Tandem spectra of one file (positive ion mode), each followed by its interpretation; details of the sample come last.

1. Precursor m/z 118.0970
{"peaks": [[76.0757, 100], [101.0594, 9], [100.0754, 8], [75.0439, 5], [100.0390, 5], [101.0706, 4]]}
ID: C4H12N3O+; most likely C4H11N3O as [M+H]+. No structure assigned. tR 0.3 min.
Chance of each structure for C4H11N3O [M+H]+: 2-(3-hydroxypropyl)guanidine, N=C(N)NCCCO: 19%; 1-(2-hydroxyethyl)-1-methylguanidine, CN(CCO)C(=N)N: 15%; something else: 66%
Peak formulas, by exact mass: 101.0706: C4H9N2O+ (NH3 lost); 76.0757: C3H10NO+ (CH2N2 lost)

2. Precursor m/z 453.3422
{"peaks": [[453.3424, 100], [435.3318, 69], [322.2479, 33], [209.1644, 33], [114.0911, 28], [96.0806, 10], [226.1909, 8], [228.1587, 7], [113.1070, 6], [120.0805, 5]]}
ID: The ion is C24H45N4O4+. Likely class: Lactams. tR 2.2 min.
Peak formulas, by exact mass: 453.3424: C24H45N4O4+ precursor; 435.3318: C24H43N4O3+ (H2O lost); 322.2479: C18H32N3O2+; 228.1587: C12H22NO3+; 226.1909: C12H24N3O+; 209.1644: C12H21N2O+; 120.0805: C8H10N+; 114.0911: C6H12NO+; 113.1070: C6H13N2+; 96.0806: C6H10N+

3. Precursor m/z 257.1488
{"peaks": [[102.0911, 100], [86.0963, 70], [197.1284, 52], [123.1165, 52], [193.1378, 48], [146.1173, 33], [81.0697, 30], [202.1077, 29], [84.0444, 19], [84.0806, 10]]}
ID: The ion is C12H21N2O4+. tR 2.4 min.
Chance of each structure for C12H20N2O4 [M+H]+: Pyroglutamylleucine methyl ester, COC(=O)C(CC(C)C)NC(=O)C1CCC(=O)N1: 18%; something else: 82%
Peak formulas, by exact mass: 202.1077: C9H16NO4+ (C3H5N lost); 197.1284: C10H17N2O2+ (C2H4O2 lost); 146.1173: C7H16NO2+; 123.1165: C9H15+; 102.0911: C5H12NO+; 86.0963: C5H12N+; 84.0806: C5H10N+; 84.0444: C4H6NO+; 81.0697: C6H9+

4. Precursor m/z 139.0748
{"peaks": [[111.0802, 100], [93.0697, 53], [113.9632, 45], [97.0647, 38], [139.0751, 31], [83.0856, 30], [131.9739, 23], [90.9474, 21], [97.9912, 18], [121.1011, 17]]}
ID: The ion is C8H11O2+. tR 2.8 min.
Peak formulas, by exact mass: 139.0751: C8H11O2+ precursor; 111.0802: C7H11O+ (CO lost); 97.0647: C6H9O+ (C2H2O lost); 93.0697: C7H9+ (CH2O2 lost); 83.0856: C6H11+ (C2O2 lost)

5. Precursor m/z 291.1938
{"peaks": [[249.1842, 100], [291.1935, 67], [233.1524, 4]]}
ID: The ion is C18H27O3+. tR 4.9 min.
Peak formulas, by exact mass: 291.1935: C18H27O3+ precursor; 249.1842: C16H25O2+ (C2H2O lost); 233.1524: C15H21O2+ (C3H6O lost)

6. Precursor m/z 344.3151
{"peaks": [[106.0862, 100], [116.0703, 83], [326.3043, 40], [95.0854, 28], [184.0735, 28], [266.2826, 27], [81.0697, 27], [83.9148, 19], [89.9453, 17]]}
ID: C20H42NO3+; most likely C20H41NO3 as [M+H]+. No structure assigned. tR 5.7 min.
Peak formulas, by exact mass: 326.3043: C20H40NO2+ (H2O lost); 266.2826: C18H36N+ (C2H6O3 lost); 116.0703: C5H10NO2+; 106.0862: C4H12NO2+; 95.0854: C7H11+; 81.0697: C6H9+

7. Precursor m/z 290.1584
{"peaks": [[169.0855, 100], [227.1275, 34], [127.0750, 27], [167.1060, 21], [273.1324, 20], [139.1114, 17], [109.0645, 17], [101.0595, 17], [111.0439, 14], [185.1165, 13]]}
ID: The ion is C13H24NO6+. tR 7.1 min.
Peak formulas, by exact mass: 273.1324: C13H21O6+ (NH3 lost); 227.1275: C12H19O4+ (CH5NO2 lost); 185.1165: C10H17O3+; 169.0855: C9H13O3+; 167.1060: C10H15O2+; 139.1114: C9H15O+; 127.0750: C7H11O2+; 111.0439: C6H7O2+; 109.0645: C7H9O+; 101.0595: C5H9O2+

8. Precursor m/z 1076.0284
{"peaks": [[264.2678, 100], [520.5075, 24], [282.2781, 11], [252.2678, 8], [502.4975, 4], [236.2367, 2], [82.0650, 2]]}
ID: The ion is C68H135N2O6+. Likely class: Sphingolipids. tR 8.5 min.
Peak formulas, by exact mass: 282.2781: C18H36NO+; 264.2678: C18H34N+; 252.2678: C17H34N+

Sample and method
Organism or sample type: Homo sapiens
Instrument: Q Exactive
Extract: methanol-water (1:1)
Clinical group: no disease reported
Material: tooth powder
Method: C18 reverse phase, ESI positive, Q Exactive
Data set: phase2 1000 teeth
Keywords: Teeth, Stains
Accession: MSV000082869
